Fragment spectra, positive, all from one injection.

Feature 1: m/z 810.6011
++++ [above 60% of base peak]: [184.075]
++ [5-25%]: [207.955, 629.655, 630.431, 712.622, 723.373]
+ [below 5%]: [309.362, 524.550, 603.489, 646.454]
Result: Likely formula C46H84NO8P ([M+H]+, ion C46H85NO8P+). Likely class: Glycerophospholipids. Retention time: 906 s.
Annotated peaks: 184.075 C12H10NO+; 603.489 C38H68O3P+; 629.655 C44H85O+; 712.622 C46H82NO4+ (loss of H3PO4)

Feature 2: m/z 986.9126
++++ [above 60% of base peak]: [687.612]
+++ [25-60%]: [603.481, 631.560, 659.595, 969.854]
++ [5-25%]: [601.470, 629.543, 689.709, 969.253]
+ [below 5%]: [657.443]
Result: Composition C63H120NO6+; not identified further. Retention time: 1631 s.
Annotated peaks: 631.560 C41H75O4+; 659.595 C43H79O4+

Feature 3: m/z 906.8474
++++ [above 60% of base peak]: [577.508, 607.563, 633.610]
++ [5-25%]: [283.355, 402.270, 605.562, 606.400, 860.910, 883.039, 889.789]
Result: Composition C57H112NO6+; not identified further. Retention time: 1655 s.
Annotated peaks: 607.563 C39H75O4+

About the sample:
Organism or sample type: Mus musculus
Acquired on: LTQ-FT Thermo Scientific
Genotype: wild type
Method: TG positive mode LC-MS, LTQ ion trap
Treatment: fed high-fat diet
Material: hepatocyte lipid droplets
Title: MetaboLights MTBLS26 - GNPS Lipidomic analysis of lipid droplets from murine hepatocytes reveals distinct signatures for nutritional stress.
Keywords: murine
Repository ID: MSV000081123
